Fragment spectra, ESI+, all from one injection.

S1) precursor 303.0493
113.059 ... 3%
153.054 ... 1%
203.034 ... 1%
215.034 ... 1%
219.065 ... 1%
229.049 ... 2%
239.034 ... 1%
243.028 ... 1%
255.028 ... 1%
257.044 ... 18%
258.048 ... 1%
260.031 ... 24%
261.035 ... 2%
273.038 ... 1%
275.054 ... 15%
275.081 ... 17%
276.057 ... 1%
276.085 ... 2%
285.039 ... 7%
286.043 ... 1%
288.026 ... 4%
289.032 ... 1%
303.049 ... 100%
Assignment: The ion is C15H11O7+. Confidence 1.00. Retention time: 4.0 min.
Fragment ions: m/z 215.034 C12H7O4+ loss of C3H4O3 | m/z 229.049 C13H9O4+ loss of C2H2O3 | m/z 257.044 C14H9O5+ loss of CH2O2 | m/z 260.031 C13H8O6+• | m/z 273.038 C14H9O6+ loss of CH2O | m/z 275.054 C14H11O6+ loss of CO | m/z 285.039 C15H9O6+ loss of H2O | m/z 288.026 C14H8O7+• | m/z 303.049 C15H11O7+ (precursor)

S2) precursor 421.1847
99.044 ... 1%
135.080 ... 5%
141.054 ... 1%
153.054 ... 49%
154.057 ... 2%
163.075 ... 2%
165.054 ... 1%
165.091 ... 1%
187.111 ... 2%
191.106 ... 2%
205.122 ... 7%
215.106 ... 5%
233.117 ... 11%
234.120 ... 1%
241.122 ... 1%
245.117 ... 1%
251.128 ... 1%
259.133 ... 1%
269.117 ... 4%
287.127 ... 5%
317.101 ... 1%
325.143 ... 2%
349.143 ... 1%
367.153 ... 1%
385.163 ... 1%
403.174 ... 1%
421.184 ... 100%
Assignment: The ion is C22H29O8+. Confidence 1.00. Retention time: 4.0 min.
Fragment ions: m/z 135.080 C9H11O+ | m/z 153.054 C8H9O3+ | m/z 205.122 C13H17O2+ | m/z 215.106 C14H15O2+ | m/z 233.117 C14H17O3+ | m/z 269.117 C17H17O3+ | m/z 287.127 C17H19O4+ | m/z 325.143 C20H21O4+ loss of C2H8O4 | m/z 421.184 C22H29O8+ (precursor)

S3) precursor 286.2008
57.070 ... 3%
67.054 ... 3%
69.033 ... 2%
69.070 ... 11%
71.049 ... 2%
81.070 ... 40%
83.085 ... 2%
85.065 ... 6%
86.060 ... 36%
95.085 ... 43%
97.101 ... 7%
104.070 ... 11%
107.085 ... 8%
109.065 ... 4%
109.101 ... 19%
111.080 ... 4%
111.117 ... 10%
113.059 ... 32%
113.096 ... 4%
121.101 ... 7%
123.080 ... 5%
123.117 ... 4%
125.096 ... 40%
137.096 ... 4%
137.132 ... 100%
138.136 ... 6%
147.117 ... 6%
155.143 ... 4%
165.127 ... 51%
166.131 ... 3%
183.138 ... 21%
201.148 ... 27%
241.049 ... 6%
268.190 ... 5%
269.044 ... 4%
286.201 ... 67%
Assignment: The ion is C15H28NO4+. Confidence 1.00. Retention time: 4.0 min.
Fragment ions: m/z 69.070 C5H9+ | m/z 81.070 C6H9+ | m/z 85.065 C5H9O+ | m/z 86.060 C4H8NO+ | m/z 95.085 C7H11+ | m/z 97.101 C7H13+ | m/z 104.070 C4H10NO2+ | m/z 107.085 C8H11+ | m/z 109.101 C8H13+ | m/z 111.080 C7H11O+ | m/z 111.117 C8H15+ | m/z 113.059 C6H9O2+ | m/z 121.101 C9H13+ | m/z 123.080 C8H11O+ | m/z 123.117 C9H15+ | m/z 125.096 C8H13O+ | m/z 137.096 C9H13O+ | m/z 137.132 C10H17+ | m/z 147.117 C11H15+ | m/z 155.143 C10H19O+ | m/z 165.127 C11H17O+ | m/z 183.138 C11H19O2+ | m/z 201.148 C11H21O3+ loss of C4H7NO | m/z 268.190 C15H26NO3+ loss of H2O | m/z 286.201 C15H28NO4+ (precursor)

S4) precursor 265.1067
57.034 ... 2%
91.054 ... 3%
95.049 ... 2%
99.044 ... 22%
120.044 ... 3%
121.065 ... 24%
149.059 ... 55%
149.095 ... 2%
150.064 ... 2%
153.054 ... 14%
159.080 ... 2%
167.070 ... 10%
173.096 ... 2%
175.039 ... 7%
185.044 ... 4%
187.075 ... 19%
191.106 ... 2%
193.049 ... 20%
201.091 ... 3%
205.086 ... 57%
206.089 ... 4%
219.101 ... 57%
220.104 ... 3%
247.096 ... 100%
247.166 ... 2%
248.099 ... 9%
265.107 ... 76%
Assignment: C14H17O5+; most likely C14H16O5 as [M+H]+. No structure assigned. Confidence 0.94. Retention time: 4.0 min.
Fragment ions: m/z 99.044 C5H7O2+ | m/z 121.065 C8H9O+ | m/z 149.059 C9H9O2+ | m/z 153.054 C8H9O3+ | m/z 167.070 C9H11O3+ loss of C5H6O2 | m/z 175.039 C10H7O3+ loss of C4H10O2 | m/z 187.075 C12H11O2+ loss of C2H6O3 | m/z 193.049 C10H9O4+ loss of C4H8O | m/z 205.086 C12H13O3+ loss of C2H4O2 | m/z 219.101 C13H15O3+ loss of CH2O2 | m/z 247.096 C14H15O4+ loss of H2O | m/z 265.107 C14H17O5+ (precursor)

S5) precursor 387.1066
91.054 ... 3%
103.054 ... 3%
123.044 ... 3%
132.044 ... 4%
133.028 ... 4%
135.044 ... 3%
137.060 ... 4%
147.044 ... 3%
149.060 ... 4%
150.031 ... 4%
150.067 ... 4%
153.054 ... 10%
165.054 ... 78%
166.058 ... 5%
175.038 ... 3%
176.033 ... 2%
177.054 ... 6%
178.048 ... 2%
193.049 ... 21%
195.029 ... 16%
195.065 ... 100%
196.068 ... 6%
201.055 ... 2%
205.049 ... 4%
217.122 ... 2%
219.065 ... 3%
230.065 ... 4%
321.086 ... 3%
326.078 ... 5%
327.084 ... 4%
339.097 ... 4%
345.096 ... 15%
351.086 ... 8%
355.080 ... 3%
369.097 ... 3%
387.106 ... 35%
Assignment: C20H19O8+; most likely C20H18O8 as [M+H]+. No structure assigned. Confidence 0.92. Retention time: 4.0 min.
Fragment ions: m/z 153.054 C8H9O3+ | m/z 165.054 C9H9O3+ | m/z 177.054 C10H9O3+ | m/z 193.049 C10H9O4+ | m/z 195.029 C9H7O5+ | m/z 195.065 C10H11O4+ | m/z 205.049 C11H9O4+ | m/z 345.096 C18H17O7+ loss of C2H2O | m/z 351.086 C20H15O6+ loss of 2 H2O | m/z 387.106 C20H19O8+ (precursor)

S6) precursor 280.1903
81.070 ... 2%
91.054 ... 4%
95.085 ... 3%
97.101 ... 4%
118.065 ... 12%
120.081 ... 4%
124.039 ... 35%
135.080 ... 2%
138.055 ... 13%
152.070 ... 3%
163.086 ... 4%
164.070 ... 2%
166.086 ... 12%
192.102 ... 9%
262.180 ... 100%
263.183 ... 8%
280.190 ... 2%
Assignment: C16H26NO3+; most likely C16H25NO3 as [M+H]+. No structure assigned. Class: Pyridines and derivatives. Confidence 0.96. Retention time: 4.1 min.
Structure candidates for C16H25NO3 [M+H]+, most likely first: 48% deoxyakanthomycin, CC1CC(C)C(c2c(O)ccnc2O)C(C)C(C)(O)C1 | 52% other
Fragment ions: m/z 91.054 C7H7+ | m/z 97.101 C7H13+ | m/z 118.065 C8H8N+ | m/z 120.081 C8H10N+ | m/z 124.039 C6H6NO2+ | m/z 138.055 C7H8NO2+ | m/z 166.086 C9H12NO2+ | m/z 192.102 C11H14NO2+ loss of C5H12O | m/z 262.180 C16H24NO2+ loss of H2O | m/z 280.190 C16H26NO3+ (precursor)

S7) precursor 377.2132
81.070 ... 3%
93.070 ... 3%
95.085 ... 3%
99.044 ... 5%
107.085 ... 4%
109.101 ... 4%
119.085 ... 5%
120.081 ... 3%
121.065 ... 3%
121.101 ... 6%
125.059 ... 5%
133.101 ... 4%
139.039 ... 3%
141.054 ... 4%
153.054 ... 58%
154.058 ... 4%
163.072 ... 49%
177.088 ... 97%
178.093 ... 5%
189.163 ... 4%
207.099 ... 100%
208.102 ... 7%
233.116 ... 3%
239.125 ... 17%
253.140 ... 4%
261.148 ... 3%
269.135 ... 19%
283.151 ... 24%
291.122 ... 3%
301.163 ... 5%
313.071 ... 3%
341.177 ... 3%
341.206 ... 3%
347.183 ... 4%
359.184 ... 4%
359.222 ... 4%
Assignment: Best structure, with high confidence: COCN(CO)c1nc(N(COC)COC)nc(N(COC)COC)n1 (C14H28N6O6, [M+H]+). Class: Organonitrogen compounds. Confidence 0.91. Retention time: 4.1 min.
Structure candidates for C14H28N6O6 [M+H]+, most likely first: 91% COCN(CO)c1nc(N(COC)COC)nc(N(COC)COC)n1 | 9% other
Fragment ions: m/z 99.044 C5H7O2+ | m/z 119.085 C9H11+ | m/z 121.101 C9H13+ | m/z 125.059 C7H9O2+ | m/z 141.054 C7H9O3+ | m/z 153.054 C8H9O3+ | m/z 163.072 C6H7N6+ | m/z 177.088 C7H9N6+ | m/z 207.099 C8H11N6O+ | m/z 283.151 C11H19N6O3+ loss of C3H10O3

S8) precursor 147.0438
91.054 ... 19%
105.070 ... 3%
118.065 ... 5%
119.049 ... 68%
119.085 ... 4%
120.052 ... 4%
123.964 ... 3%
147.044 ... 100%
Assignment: The ion is C9H7O2+. Confidence 1.00. Retention time: 4.1 min.
Fragment ions: m/z 91.054 C7H7+ loss of C2O2 | m/z 119.049 C8H7O+ loss of CO | m/z 147.044 C9H7O2+ (precursor)

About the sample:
Source given for the study: Alternaria
MS platform: Q Exactive
Study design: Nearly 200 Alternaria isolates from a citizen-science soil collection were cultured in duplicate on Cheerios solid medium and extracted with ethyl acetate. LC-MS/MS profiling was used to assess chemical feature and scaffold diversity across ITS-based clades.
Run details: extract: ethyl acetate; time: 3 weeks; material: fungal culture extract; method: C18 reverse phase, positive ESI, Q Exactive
Data set: Chemical and Genetic Fungal Diversity
